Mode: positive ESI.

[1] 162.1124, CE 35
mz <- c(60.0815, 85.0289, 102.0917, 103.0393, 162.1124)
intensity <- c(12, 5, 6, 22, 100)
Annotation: The ion is C7H16NO3+. tR 7.6 min.
Peaks: m/z 60.0815 C3H10N+; m/z 85.0289 C4H5O2+; m/z 102.0917 C5H12NO+; m/z 103.0393 C4H7O3+; m/z 162.1124 precursor

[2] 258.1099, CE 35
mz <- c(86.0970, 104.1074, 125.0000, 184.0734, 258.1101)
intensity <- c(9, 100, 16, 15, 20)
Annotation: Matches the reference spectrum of Glycero-3-phosphocholine. Formula C8H20NO6P, ion [M+H]+, structure C[N+](C)(C)CCOP(=O)([O-])OCC(O)CO. Class: Glycerophospholipids. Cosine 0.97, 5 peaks. tR 7.6 min.
Peaks: m/z 86.0970 C5H12N+; m/z 104.1074 C5H14NO+; m/z 125.0000 C2H6O4P+; m/z 184.0734 C5H15NO4P+; m/z 258.1101 precursor

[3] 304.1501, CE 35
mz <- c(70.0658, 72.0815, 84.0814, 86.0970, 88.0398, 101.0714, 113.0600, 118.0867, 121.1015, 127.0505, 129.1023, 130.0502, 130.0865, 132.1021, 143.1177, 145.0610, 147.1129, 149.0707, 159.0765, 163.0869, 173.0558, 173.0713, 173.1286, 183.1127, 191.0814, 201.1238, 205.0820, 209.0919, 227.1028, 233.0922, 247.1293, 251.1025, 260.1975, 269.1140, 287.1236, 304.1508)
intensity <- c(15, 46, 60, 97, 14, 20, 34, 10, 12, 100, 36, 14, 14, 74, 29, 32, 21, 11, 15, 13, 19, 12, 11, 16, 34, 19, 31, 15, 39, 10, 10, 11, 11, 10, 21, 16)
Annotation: C12H22N3O6+; most likely C12H21N3O6 as [M+H]+. No structure assigned. tR 7.7 min.
Peaks: m/z 70.0658 C4H8N+; m/z 72.0815 C4H10N+; m/z 84.0814 C5H10N+; m/z 86.0970 C5H12N+; m/z 88.0398 C3H6NO2+; m/z 101.0714 C4H9N2O+; m/z 113.0600 C6H9O2+; m/z 118.0867 C5H12NO2+; m/z 121.1015 C9H13+; m/z 127.0505 C5H7N2O2+; m/z 129.1023 C6H13N2O+; m/z 130.0502 C5H8NO3+; m/z 130.0865 C6H12NO2+; m/z 132.1021 C6H14NO2+; m/z 143.1177 C7H15N2O+; m/z 145.0610 C5H9N2O3+; m/z 147.1129 C6H15N2O2+; m/z 149.0707 C8H9N2O+; m/z 159.0765 C6H11N2O3+; m/z 163.0869 C9H11N2O+; m/z 173.0558 C6H9N2O4+; m/z 173.0713 C10H9N2O+; m/z 173.1286 C8H17N2O2+; m/z 183.1127 C9H15N2O2+; m/z 191.0814 C10H11N2O2+; m/z 201.1238 C9H17N2O3+; m/z 205.0820 C7H13N2O5+; m/z 209.0919 C10H13N2O3+; m/z 227.1028 C10H15N2O4+; m/z 233.0922 C12H13N2O3+; m/z 247.1293 C10H19N2O5+; m/z 251.1025 C12H15N2O4+; m/z 269.1140 C12H17N2O5+; m/z 287.1236 C12H19N2O6+; m/z 304.1508 precursor

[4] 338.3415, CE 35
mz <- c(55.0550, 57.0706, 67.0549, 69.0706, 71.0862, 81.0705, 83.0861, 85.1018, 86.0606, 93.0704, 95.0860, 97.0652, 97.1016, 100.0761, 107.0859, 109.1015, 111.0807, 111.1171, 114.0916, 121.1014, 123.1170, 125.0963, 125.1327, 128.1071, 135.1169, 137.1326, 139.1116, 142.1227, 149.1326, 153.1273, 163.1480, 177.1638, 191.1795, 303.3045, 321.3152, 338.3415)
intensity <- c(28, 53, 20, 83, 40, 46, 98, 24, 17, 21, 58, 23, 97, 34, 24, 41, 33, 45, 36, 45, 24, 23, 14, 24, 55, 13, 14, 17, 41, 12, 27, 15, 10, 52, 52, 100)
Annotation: The ion is C22H44NO+. Likely class: Fatty Acyls. tR 7.7 min.
Peaks: m/z 55.0550 C4H7+; m/z 57.0706 C4H9+; m/z 67.0549 C5H7+; m/z 69.0706 C5H9+; m/z 71.0862 C5H11+; m/z 81.0705 C6H9+; m/z 83.0861 C6H11+; m/z 85.1018 C6H13+; m/z 86.0606 C4H8NO+; m/z 93.0704 C7H9+; m/z 95.0860 C7H11+; m/z 97.0652 C6H9O+; m/z 97.1016 C7H13+; m/z 100.0761 C5H10NO+; m/z 107.0859 C8H11+; m/z 109.1015 C8H13+; m/z 111.0807 C7H11O+; m/z 111.1171 C8H15+; m/z 114.0916 C6H12NO+; m/z 121.1014 C9H13+; m/z 123.1170 C9H15+; m/z 125.0963 C8H13O+; m/z 125.1327 C9H17+; m/z 128.1071 C7H14NO+; m/z 135.1169 C10H15+; m/z 137.1326 C10H17+; m/z 139.1116 C9H15O+; m/z 142.1227 C8H16NO+; m/z 149.1326 C11H17+; m/z 153.1273 C10H17O+; m/z 163.1480 C12H19+; m/z 177.1638 C13H21+; m/z 303.3045 C22H39+; m/z 321.3152 C22H41O+; m/z 338.3415 precursor

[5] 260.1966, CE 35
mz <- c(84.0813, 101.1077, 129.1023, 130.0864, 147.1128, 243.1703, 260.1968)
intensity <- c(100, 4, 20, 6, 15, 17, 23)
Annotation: [M+H]+ of H-Lys-Leu-OH (C12H25N3O3); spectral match. CC(C)CC(NC(=O)C(N)CCCCN)C(=O)O Regioisomers cannot be ruled out by MS2. (Carboxylic acids and derivatives). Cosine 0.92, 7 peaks. tR 7.7 min.
Peaks: m/z 84.0813 C5H10N+; m/z 101.1077 C5H13N2+; m/z 129.1023 C6H13N2O+; m/z 130.0864 C6H12NO2+; m/z 147.1128 C6H15N2O2+; m/z 243.1703 C12H23N2O3+; m/z 260.1968 precursor

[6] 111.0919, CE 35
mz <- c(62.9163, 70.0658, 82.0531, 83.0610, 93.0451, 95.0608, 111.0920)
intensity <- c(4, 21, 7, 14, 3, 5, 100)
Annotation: The ion is C6H11N2+. tR 7.7 min.
Peaks: m/z 70.0658 C4H8N+; m/z 83.0610 C4H7N2+; m/z 95.0608 C5H7N2+; m/z 111.0920 precursor

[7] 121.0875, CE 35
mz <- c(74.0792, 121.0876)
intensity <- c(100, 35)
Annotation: No confident match or formula. tR 7.7 min.

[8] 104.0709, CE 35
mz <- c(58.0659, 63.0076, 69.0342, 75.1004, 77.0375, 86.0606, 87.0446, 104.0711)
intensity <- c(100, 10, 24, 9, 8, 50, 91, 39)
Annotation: C4H10NO2+; most likely C4H9NO2 as [M+H]+. No structure assigned. tR 7.7 min.
Ranked candidates for C4H9NO2 [M+H]+: gamma-Aminobutyric acid, NCCCC(=O)O, p=39%; something else, p=61%
Peaks: m/z 58.0659 C3H8N+; m/z 69.0342 C4H5O+; m/z 86.0606 C4H8NO+; m/z 87.0446 C4H7O2+; m/z 104.0711 precursor

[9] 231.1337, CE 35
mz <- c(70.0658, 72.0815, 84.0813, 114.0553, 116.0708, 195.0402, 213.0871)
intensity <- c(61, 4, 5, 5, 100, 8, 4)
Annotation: The ion is C10H19N2O4+. Likely class: Carboxylic acids and derivatives. tR 7.7 min.
Peaks: m/z 70.0658 C4H8N+; m/z 72.0815 C4H10N+; m/z 84.0813 C5H10N+; m/z 114.0553 C5H8NO2+; m/z 116.0708 C5H10NO2+

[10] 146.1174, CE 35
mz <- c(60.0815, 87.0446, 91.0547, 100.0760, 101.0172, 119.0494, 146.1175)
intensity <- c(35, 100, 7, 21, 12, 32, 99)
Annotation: The ion is C7H16NO2+. May be an in-source fragment. tR 7.7 min.
Peaks: m/z 60.0815 C3H10N+; m/z 87.0446 C4H7O2+; m/z 100.0760 C5H10NO+; m/z 146.1175 precursor

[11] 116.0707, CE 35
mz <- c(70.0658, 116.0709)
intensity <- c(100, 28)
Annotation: The ion is C5H10NO2+. Likely class: Carboxylic acids and derivatives. May be an in-source fragment. tR 7.7 min.
Peaks: m/z 70.0658 C4H8N+; m/z 116.0709 precursor

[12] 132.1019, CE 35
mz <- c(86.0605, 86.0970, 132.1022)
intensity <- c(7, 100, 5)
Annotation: The ion is C6H14NO2+. Likely class: Carboxylic acids and derivatives. May be an in-source fragment. tR 7.7 min.
Peaks: m/z 86.0605 C4H8NO+; m/z 86.0970 C5H12N+; m/z 132.1022 precursor

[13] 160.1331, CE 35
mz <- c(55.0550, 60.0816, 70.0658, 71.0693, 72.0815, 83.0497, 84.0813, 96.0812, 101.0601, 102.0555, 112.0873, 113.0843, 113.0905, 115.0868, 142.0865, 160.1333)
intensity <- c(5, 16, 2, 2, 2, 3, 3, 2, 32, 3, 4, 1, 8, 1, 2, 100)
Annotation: The ion is C8H18NO2+. Likely class: Carboxylic acids and derivatives. tR 7.7 min.
Peaks: m/z 55.0550 C4H7+; m/z 60.0816 C3H10N+; m/z 70.0658 C4H8N+; m/z 72.0815 C4H10N+; m/z 83.0497 C5H7O+; m/z 84.0813 C5H10N+; m/z 96.0812 C6H10N+; m/z 101.0601 C5H9O2+; m/z 102.0555 C4H8NO2+; m/z 160.1333 precursor

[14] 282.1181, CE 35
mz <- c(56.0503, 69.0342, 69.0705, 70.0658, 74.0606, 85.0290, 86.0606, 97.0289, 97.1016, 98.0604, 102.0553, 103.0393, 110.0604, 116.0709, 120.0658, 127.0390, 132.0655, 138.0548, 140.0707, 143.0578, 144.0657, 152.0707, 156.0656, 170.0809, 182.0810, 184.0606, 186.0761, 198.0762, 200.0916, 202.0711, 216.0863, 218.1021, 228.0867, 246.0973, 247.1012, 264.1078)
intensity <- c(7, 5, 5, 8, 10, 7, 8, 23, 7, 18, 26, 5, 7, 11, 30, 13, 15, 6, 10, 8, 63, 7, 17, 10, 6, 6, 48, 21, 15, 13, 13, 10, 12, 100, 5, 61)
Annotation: C10H20NO8+; most likely C10H19NO8 as [M+H]+. No structure assigned. tR 7.7 min.
Ranked candidates for C10H19NO8 [M+H]+: CC(O)C(NCC1(O)OCC(O)C(O)C1O)C(=O)O, p=9%; CC(O)C(NCC(=O)C(O)C(O)C(O)CO)C(=O)O, p=6%; CC(O)C(NC(C=O)C(O)C(O)C(O)CO)C(=O)O (in silico), p=6%; N-(1-Deoxy-1-fructosyl)threonine, CC(O)C(NCC1(O)OC(CO)C(O)C1O)C(=O)O, p=4%; something else, p=75%
Peaks: m/z 56.0503 C3H6N+; m/z 69.0342 C4H5O+; m/z 69.0705 C5H9+; m/z 70.0658 C4H8N+; m/z 74.0606 C3H8NO+; m/z 85.0290 C4H5O2+; m/z 86.0606 C4H8NO+; m/z 97.0289 C5H5O2+; m/z 97.1016 C7H13+; m/z 98.0604 C5H8NO+; m/z 102.0553 C4H8NO2+; m/z 103.0393 C4H7O3+; m/z 110.0604 C6H8NO+; m/z 116.0709 C5H10NO2+; m/z 120.0658 C4H10NO3+; m/z 127.0390 C6H7O3+; m/z 132.0655 C5H10NO3+; m/z 138.0548 C7H8NO2+; m/z 140.0707 C7H10NO2+; m/z 144.0657 C6H10NO3+; m/z 152.0707 C8H10NO2+; m/z 156.0656 C7H10NO3+; m/z 170.0809 C8H12NO3+; m/z 182.0810 C9H12NO3+; m/z 184.0606 C8H10NO4+; m/z 186.0761 C8H12NO4+; m/z 198.0762 C9H12NO4+; m/z 200.0916 C9H14NO4+; m/z 202.0711 C8H12NO5+; m/z 216.0863 C9H14NO5+; m/z 218.1021 C9H16NO5+; m/z 228.0867 C10H14NO5+; m/z 246.0973 C10H16NO6+; m/z 264.1078 C10H18NO7+

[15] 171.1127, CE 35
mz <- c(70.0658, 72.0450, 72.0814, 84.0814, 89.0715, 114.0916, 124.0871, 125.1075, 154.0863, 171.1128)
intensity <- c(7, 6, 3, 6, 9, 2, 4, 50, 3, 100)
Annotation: The ion is C8H15N2O2+. Likely class: Carboxylic acids and derivatives. tR 7.7 min.
Peaks: m/z 70.0658 C4H8N+; m/z 72.0450 C3H6NO+; m/z 72.0814 C4H10N+; m/z 84.0814 C5H10N+; m/z 89.0715 C3H9N2O+; m/z 114.0916 C6H12NO+; m/z 125.1075 C7H13N2+; m/z 154.0863 C8H12NO2+; m/z 171.1128 precursor

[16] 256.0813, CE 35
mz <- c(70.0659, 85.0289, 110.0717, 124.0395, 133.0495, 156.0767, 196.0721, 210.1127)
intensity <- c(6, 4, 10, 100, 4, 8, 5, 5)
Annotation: The ion is C11H14NO6+. tR 7.7 min.
Ranked candidates: ribosylnicotinic acid, O=C([O-])c1ccc[n+](C2OC(CO)C(O)C2O)c1 as [M]+, p=30%; O=C([O-])c1ccc[n+](C2OCC(O)C(O)C2O)c1 as [M+H]+, p=4%; something else, p=66%
Peaks: m/z 70.0659 C4H8N+; m/z 85.0289 C4H5O2+; m/z 124.0395 C6H6NO2+; m/z 133.0495 C5H9O4+

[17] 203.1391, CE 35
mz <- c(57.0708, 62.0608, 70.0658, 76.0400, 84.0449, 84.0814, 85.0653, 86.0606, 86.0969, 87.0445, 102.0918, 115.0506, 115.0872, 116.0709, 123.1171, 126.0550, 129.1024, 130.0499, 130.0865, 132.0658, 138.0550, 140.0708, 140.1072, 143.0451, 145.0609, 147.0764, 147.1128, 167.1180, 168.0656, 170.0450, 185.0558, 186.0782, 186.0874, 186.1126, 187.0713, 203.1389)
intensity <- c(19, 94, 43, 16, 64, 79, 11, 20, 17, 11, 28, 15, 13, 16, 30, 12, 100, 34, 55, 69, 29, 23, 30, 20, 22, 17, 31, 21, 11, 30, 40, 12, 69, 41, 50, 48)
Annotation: Best ion formula, uncertain: C9H19N2O3+. Likely class: Carboxylic acids and derivatives. tR 7.7 min.
Peaks: m/z 57.0708 C4H9+; m/z 62.0608 C2H8NO+; m/z 70.0658 C4H8N+; m/z 76.0400 C2H6NO2+; m/z 84.0449 C4H6NO+; m/z 84.0814 C5H10N+; m/z 85.0653 C5H9O+; m/z 86.0606 C4H8NO+; m/z 86.0969 C5H12N+; m/z 87.0445 C4H7O2+; m/z 102.0918 C5H12NO+; m/z 115.0506 C4H7N2O2+; m/z 115.0872 C5H11N2O+; m/z 116.0709 C5H10NO2+; m/z 126.0550 C6H8NO2+; m/z 129.1024 C6H13N2O+; m/z 130.0499 C5H8NO3+; m/z 130.0865 C6H12NO2+; m/z 132.0658 C5H10NO3+; m/z 140.0708 C7H10NO2+; m/z 140.1072 C8H14NO+; m/z 145.0609 C5H9N2O3+; m/z 147.0764 C5H11N2O3+; m/z 147.1128 C6H15N2O2+; m/z 167.1180 C9H15N2O+; m/z 186.1126 C9H16NO3+; m/z 203.1389 precursor

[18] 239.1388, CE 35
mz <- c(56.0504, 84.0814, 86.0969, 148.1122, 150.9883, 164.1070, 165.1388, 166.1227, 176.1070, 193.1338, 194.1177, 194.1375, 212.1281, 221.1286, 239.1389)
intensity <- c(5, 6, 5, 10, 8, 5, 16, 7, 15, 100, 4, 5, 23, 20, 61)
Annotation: The ion is C12H19N2O3+. tR 7.8 min.
Ranked candidates for C12H18N2O3 [M+H]+: O=C(O)C1C2CNCC(C2)C2CCCC(=O)N21, p=4%; 2-amino-6-(2-formyl-5-methylpyrrol-1-yl)hexanoic acid, Cc1ccc(C=O)n1CCCCC(N)C(=O)O (in silico), p=4%; O=C(O)C1CC2(CN1)CC1(CCCC1)NC2=O, p=3%; something else, p=89%
Peaks: m/z 56.0504 C3H6N+; m/z 84.0814 C5H10N+; m/z 86.0969 C5H12N+; m/z 148.1122 C10H14N+; m/z 164.1070 C10H14NO+; m/z 165.1388 C10H17N2+; m/z 166.1227 C10H16NO+; m/z 176.1070 C11H14NO+; m/z 193.1338 C11H17N2O+; m/z 194.1177 C11H16NO2+; m/z 212.1281 C11H18NO3+; m/z 221.1286 C12H17N2O2+; m/z 239.1389 precursor

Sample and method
Sample origin: Bacteroides fragilis
Acquired on: Thermo Q-Exactive HF
Preparation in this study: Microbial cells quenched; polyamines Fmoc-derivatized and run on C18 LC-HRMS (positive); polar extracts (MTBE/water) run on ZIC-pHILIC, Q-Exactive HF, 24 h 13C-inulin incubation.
Time: 24 h
Material: microbial cells
Treatment: 13C-labelled inulin tracer
Method: HILIC-HRMS
Strain: ATCC 25285
Dataset: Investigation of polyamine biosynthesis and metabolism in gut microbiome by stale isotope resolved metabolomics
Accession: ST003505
